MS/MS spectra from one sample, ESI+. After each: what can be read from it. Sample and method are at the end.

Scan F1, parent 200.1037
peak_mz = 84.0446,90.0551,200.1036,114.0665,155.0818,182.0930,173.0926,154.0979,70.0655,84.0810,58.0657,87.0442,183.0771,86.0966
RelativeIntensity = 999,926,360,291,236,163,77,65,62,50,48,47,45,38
annotation = C4H6NO+,C3H8NO2+,C8H14N3O3+ precursor,C4H8N3O+,C7H11N2O2+,C8H12N3O2+,C7H13N2O3+,C7H12N3O+,C4H8N+,C5H10N+,C3H8N+,C4H7O2+,C8H11N2O3+,-
Call: Tentative composition C8H14N3O3+. Class: Carboxylic acids and derivatives. Retention 21 s.

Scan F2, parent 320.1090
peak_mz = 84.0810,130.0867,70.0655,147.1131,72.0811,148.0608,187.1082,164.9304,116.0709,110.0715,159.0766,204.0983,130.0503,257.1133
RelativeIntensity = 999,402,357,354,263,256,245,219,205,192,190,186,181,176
annotation = C5H10N+,C6H12NO2+,C4H8N+,C6H15N2O2+,C4H10N+,C5H10NO4+,C8H15N2O3+,-,C5H10NO2+,C5H8N3+,C6H11N2O3+,C7H14N3O4+,C5H8NO3+,-
Call: C11H18N3O8+; most likely C11H17N3O8 as [M+H]+. No structure assigned. Retention 18 s.
Structure candidates for C11H17N3O8 [M+H]+, most likely first: Asp-Gly-Glu, NC(CC(=O)O)C(=O)NCC(=O)NC(CCC(=O)O)C(=O)O 0.26; not listed 0.74

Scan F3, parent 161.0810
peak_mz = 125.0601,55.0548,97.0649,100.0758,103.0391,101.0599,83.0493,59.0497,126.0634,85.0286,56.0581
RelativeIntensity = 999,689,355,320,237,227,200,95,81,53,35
annotation = C7H9O2+,C4H7+,C6H9O+,-,C4H7O3+,C5H9O2+,C5H7O+,C3H7O+,-,C4H5O2+,-
Call: C7H13O4+; most likely C7H12O4 as [M+H]+. No structure assigned. Retention 33 s.

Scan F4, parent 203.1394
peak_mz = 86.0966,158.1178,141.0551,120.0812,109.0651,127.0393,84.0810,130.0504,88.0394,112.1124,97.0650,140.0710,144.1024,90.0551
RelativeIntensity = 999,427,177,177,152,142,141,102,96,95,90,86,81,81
annotation = C5H12N+,C8H16NO2+,-,C8H10N+,C7H9O+,-,C5H10N+,C5H8NO3+,C3H6NO2+,C7H14N+,C6H9O+,C7H10NO2+,C7H14NO2+,C3H8NO2+
Call: C9H19N2O3+; most likely C9H18N2O3 as [M+H]+. No structure assigned. Retention 25 s.
Structure candidates for C9H18N2O3 [M+H]+, most likely first: Leu-ala, CC(C)CC(N)C(=O)NC(C)C(=O)O 0.21; H-ile-ala-oh, CCC(C)C(N)C(=O)NC(C)C(=O)O 0.06; not listed 0.73

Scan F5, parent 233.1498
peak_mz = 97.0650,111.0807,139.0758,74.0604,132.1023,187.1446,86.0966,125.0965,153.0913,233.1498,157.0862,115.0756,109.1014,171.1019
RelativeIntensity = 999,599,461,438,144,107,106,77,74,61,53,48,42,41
annotation = C6H9O+,C7H11O+,C8H11O2+,C3H8NO+,C6H14NO2+,C9H19N2O2+,C5H12N+,C8H13O+,C9H13O2+,C10H21N2O4+ precursor,C8H13O3+,C6H11O2+,C8H13+,C9H15O3+
Call: C10H21N2O4+; most likely C10H20N2O4 as [M+H]+. No structure assigned. Class: Carboxylic acids and derivatives. Retention 33 s.
Structure candidates for C10H20N2O4 [M+H]+, most likely first: Thr-Ile, CCC(C)C(NC(=O)C(N)C(C)O)C(=O)O 0.07; Threonylleucine, CC(C)CC(NC(=O)C(N)C(C)O)C(=O)O 0.06; not listed 0.87

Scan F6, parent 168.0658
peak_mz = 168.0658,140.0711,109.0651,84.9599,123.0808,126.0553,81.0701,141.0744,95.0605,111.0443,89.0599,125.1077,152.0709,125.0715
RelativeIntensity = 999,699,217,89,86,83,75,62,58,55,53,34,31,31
annotation = C8H10NO3+ precursor,C7H10NO2+,C7H9O+,-,-,C6H8NO2+,C6H9+,-,-,C6H7O2+,-,-,-,-
Call: Ion formula C8H10NO3+; adduct and structure open. Retention 22 s.

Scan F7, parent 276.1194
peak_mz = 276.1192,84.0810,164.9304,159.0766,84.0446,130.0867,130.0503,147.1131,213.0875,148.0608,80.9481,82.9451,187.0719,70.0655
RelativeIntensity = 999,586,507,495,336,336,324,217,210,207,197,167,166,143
annotation = C10H18N3O6+ precursor,C5H10N+,-,C6H11N2O3+,C4H6NO+,C6H12NO2+,C5H8NO3+,C6H15N2O2+,C9H13N2O4+,C5H10NO4+,-,-,C7H11N2O4+,C4H8N+
Call: Ion formula C10H18N3O6+; adduct and structure open. Retention 17 s.

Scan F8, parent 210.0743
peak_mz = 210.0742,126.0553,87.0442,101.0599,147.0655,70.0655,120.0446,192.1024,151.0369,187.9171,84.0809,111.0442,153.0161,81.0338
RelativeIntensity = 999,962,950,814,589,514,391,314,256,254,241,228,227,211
annotation = C8H13NNaO4+ precursor,C6H8NO2+,C4H7O2+,C5H9O2+,C6H11O4+,C4H8N+,C7H6NO+,-,C6H8NaO3+,-,C5H10N+,C6H7O2+,C5H6NaO4+,C5H5O+
Call: Ion formula C8H13NNaO4+; adduct and structure open. Another ion of the same compound would help confirm this. Retention 29 s.

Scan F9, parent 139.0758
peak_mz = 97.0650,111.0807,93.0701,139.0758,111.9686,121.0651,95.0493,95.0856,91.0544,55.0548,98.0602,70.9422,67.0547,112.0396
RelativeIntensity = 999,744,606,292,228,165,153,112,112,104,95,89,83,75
annotation = C6H9O+,C7H11O+,C7H9+,C8H11O2+ precursor,-,C8H9O+,C6H7O+,C7H11+,C7H7+,C4H7+,-,-,C5H7+,-
Call: Ion formula C8H11O2+; adduct and structure open. Retention 34 s.

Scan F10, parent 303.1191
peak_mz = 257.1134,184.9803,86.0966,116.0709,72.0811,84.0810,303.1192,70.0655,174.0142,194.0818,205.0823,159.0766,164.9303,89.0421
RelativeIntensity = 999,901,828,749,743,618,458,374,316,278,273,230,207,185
annotation = C11H17N2O5+,-,C5H12N+,C5H10NO2+,C4H10N+,C5H10N+,C12H19N2O7+ precursor,C4H8N+,-,C10H12NO3+,C7H13N2O5+,C6H11N2O3+,-,-
Call: C12H19N2O7+; most likely C12H18N2O7 as [M+H]+. No structure assigned. Retention 20 s.

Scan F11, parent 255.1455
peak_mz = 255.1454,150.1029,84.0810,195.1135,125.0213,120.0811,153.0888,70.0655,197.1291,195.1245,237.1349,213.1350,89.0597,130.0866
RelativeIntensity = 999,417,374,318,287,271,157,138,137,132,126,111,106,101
annotation = C11H19N4O3+ precursor,C8H12N3+,C5H10N+,C10H15N2O2+,C4H3N3O2+•,C8H10N+,-,C4H8N+,C10H17N2O2+,C9H15N4O+,C11H17N4O2+,C9H17N4O2+,-,C6H12NO2+
Call: C11H19N4O3+; most likely C11H18N4O3 as [M+H]+. No structure assigned. Retention 28 s.
Structure candidates for C11H18N4O3 [M+H]+, most likely first: CC(=O)NC(CCCNc1ncc(C)[nH]1)C(=O)O (in silico) 0.11; not listed 0.89

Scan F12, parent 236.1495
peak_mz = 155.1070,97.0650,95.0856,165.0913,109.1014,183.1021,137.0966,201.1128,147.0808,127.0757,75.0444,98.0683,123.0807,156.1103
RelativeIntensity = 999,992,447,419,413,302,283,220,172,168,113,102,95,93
annotation = C9H15O2+,C6H9O+,C7H11+,C10H13O2+,C8H13+,C10H15O3+,-,C10H17O4+,C10H11O+,C7H11O2+,C3H7O2+,-,-,-
Call: C10H22NO5+; most likely C10H18O5 as [M+NH4]+. No structure assigned. Retention 33 s.

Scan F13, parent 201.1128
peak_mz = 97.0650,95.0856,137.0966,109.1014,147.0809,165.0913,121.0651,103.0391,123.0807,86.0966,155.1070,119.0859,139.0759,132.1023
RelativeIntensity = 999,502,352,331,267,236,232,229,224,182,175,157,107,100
annotation = C6H9O+,C7H11+,-,C8H13+,C10H11O+,C10H13O2+,C8H9O+,C4H7O3+,-,-,C9H15O2+,C9H11+,C8H11O2+,-
Call: The ion is best explained as C10H17O4+. May be an in-source fragment of F12. Retention 34 s.

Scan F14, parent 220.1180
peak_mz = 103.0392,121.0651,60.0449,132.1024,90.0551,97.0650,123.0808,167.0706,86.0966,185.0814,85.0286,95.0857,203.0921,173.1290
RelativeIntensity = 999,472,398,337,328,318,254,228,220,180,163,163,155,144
annotation = C4H7O3+,C8H9O+,-,-,-,C6H9O+,-,C9H11O3+,-,C9H13O4+,C4H5O2+,C7H11+,C9H15O5+,-
Call: Ion formula C9H18NO5+; adduct and structure open. Retention 33 s.

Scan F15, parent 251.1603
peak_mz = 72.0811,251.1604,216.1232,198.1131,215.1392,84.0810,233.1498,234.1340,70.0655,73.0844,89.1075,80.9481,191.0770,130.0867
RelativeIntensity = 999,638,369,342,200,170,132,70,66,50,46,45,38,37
annotation = C4H10N+,C10H23N2O5+ precursor,C10H18NO4+,C10H16NO3+,C10H19N2O3+,C5H10N+,C10H21N2O4+,C10H20NO5+,C4H8N+,-,C4H13N2+,-,-,-
Call: C10H23N2O5+; most likely C10H22N2O5 as [M+H]+. No structure assigned. Class: Organooxygen compounds. Retention 13 s.

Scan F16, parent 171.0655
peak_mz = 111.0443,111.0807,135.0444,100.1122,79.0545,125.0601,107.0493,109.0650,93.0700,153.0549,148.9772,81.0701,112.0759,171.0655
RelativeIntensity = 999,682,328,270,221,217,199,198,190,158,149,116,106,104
annotation = C6H7O2+,-,C8H7O2+,-,C6H7+,C7H9O2+,C7H7O+,C7H9O+,C7H9+,C8H9O3+,-,C6H9+,-,C8H11O4+ precursor
Call: Ion formula C8H11O4+; adduct and structure open. Retention 37 s.

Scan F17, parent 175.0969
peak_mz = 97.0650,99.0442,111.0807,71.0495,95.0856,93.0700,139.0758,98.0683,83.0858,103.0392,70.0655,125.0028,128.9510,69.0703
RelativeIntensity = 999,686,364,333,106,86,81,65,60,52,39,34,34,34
annotation = C6H9O+,C5H7O2+,C7H11O+,C4H7O+,C7H11+,C7H9+,C8H11O2+,-,C6H11+,C4H7O3+,-,-,-,-
Call: Ion formula C8H15O4+; adduct and structure open. Retention 36 s.

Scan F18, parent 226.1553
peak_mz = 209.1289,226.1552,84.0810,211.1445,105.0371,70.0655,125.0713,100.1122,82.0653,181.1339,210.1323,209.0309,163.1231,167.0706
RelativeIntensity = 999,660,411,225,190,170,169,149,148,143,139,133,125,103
annotation = C11H17N2O2+,C11H20N3O2+ precursor,C5H10N+,-,-,C4H8N+,C6H9N2O+,C6H14N+,C5H8N+,C10H17N2O+,-,-,C10H15N2+,-
Call: C11H20N3O2+; most likely C11H19N3O2 as [M+H]+. No structure assigned. Retention 21 s.
Structure candidates for C11H19N3O2 [M+H]+, most likely first: NCCCCC1NC(=O)C2CCCN2C1=O 0.33; not listed 0.67

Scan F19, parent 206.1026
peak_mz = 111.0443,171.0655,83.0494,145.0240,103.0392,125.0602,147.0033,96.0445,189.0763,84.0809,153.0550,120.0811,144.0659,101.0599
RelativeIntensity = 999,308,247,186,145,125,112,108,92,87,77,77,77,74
annotation = C6H7O2+,C8H11O4+,C5H7O+,-,C4H7O3+,C7H9O2+,-,-,C8H13O5+,-,C8H9O3+,-,-,C5H9O2+
Call: Ion formula C8H16NO5+; adduct and structure open. Retention 23 s.

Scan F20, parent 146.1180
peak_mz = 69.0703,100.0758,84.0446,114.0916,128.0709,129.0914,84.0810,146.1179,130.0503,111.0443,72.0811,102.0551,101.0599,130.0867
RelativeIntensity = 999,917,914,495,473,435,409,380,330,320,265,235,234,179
annotation = C5H9+,C5H10NO+,C4H6NO+,C6H12NO+,-,C7H13O2+,C5H10N+,C7H16NO2+ precursor,-,-,C4H10N+,C4H8NO2+,C5H9O2+,C6H12NO2+
Call: Ion formula C7H16NO2+; adduct and structure open. Retention 29 s.

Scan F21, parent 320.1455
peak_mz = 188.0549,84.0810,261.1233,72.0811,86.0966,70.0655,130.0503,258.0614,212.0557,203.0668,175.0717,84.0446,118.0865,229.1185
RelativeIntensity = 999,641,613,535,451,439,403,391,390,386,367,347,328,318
annotation = C7H10NO5+,C5H10N+,-,C4H10N+,C5H12N+,C4H8N+,C5H8NO3+,-,C9H10NO5+,C7H11N2O5+,C6H11N2O4+,C4H6NO+,C5H12NO2+,C10H17N2O4+
Call: C12H22N3O7+; most likely C12H21N3O7 as [M+H]+. No structure assigned. Retention 25 s.

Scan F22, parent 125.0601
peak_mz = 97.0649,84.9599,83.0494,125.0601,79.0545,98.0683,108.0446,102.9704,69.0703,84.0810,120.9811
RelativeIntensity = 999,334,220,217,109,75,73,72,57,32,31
annotation = C6H9O+,-,C5H7O+,C7H9O2+ precursor,C6H7+,-,-,-,C5H9+,-,-
Call: Ion formula C7H9O2+; adduct and structure open. Retention 31 s.

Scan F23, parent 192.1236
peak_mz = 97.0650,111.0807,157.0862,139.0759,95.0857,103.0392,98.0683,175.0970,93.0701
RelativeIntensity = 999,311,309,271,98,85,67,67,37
annotation = C6H9O+,C7H11O+,C8H13O3+,C8H11O2+,C7H11+,C4H7O3+,-,C8H15O4+,-
Call: C8H18NO4+; most likely C8H14O4 as [M+NH4]+. No structure assigned. Retention 35 s.

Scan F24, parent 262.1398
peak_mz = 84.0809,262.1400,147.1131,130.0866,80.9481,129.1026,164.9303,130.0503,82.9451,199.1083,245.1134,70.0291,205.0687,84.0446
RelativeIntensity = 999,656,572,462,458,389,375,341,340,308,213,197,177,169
annotation = C5H10N+,C10H20N3O5+ precursor,C6H15N2O2+,C6H12NO2+,-,C6H13N2O+,-,C5H8NO3+,-,C9H15N2O3+,C10H17N2O5+,C3H4NO+,-,C4H6NO+
Call: C10H20N3O5+; most likely C10H19N3O5 as [M+H]+. No structure assigned. Class: Carboxylic acids and derivatives. Retention 14 s.

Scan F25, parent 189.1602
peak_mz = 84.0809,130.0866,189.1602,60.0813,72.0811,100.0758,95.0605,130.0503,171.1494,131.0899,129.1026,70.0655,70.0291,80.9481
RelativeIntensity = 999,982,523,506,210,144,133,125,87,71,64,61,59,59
annotation = C5H10N+,C6H12NO2+,C9H21N2O2+ precursor,C3H10N+,-,-,-,-,-,-,-,-,-,-
Call: Level 3: C9H20N2O2 | [M+H]+ | Nepsilon,nepsilon,nepsilon-trimethyllysine or isomer | C(=O)([O-])C(N)CCCC[N+](C)(C)C. Retention 14 s.

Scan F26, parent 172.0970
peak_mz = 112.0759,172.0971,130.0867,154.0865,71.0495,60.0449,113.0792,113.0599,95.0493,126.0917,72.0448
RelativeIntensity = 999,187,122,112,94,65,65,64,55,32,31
annotation = C6H10NO+,C8H14NO3+ precursor,C6H12NO2+,C8H12NO2+,C4H7O+,C2H6NO+,-,C6H9O2+,C6H7O+,-,-
Call: Ion formula C8H14NO3+; adduct and structure open. Retention 31 s.

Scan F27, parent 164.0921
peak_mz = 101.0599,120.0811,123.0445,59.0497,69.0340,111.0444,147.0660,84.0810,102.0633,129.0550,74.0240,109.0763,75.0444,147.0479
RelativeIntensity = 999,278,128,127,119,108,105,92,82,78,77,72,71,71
annotation = C5H9O2+,-,-,C3H7O+,C4H5O+,C6H7O2+,C6H11O4+,-,-,C6H9O3+,-,-,C3H7O2+,-
Call: C6H14NO4+; most likely C6H10O4 as [M+NH4]+. No structure assigned. Retention 27 s.

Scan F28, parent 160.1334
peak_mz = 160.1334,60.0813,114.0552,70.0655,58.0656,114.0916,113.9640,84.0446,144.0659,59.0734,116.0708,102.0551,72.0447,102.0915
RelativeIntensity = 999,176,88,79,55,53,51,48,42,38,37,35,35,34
annotation = C8H18NO2+ precursor,C3H10N+,-,C4H8N+,C3H8N+,C6H12NO+,-,C4H6NO+,-,-,C5H10NO2+,C4H8NO2+,C3H6NO+,C5H12NO+
Call: Ion formula C8H18NO2+; adduct and structure open. Retention 16 s.

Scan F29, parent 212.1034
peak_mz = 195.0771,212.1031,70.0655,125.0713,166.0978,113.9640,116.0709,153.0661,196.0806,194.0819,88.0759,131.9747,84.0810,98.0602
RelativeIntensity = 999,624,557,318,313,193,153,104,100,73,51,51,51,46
annotation = C9H11N2O3+,C9H14N3O3+ precursor,C4H8N+,C6H9N2O+,C8H12N3O+,-,C5H10NO2+,C7H9N2O2+,-,-,C4H10NO+,-,C5H10N+,C5H8NO+
Call: Ion formula C9H14N3O3+; adduct and structure open. Retention 22 s.

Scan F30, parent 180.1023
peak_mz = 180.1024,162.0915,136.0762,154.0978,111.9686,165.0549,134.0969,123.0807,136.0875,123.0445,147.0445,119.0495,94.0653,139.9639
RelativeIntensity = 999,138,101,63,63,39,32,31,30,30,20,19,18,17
annotation = C10H14NO2+ precursor,C10H12NO+,C8H10NO+,-,-,-,C9H12N+,-,-,C7H7O2+,-,C8H7O+,C6H8N+,-
Call: Ion formula C10H14NO2+; adduct and structure open. May be an in-source fragment. Retention 26 s.

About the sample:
Source: Mus musculus
Instrument: Q Exactive
Preparation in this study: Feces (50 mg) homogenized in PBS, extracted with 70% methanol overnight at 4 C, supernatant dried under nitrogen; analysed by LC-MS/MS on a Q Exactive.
Treatment: mono-colonized with Bacteroides uniformis
Material: feces
Study: Mono-Colonized GF Reporter Mice
MassIVE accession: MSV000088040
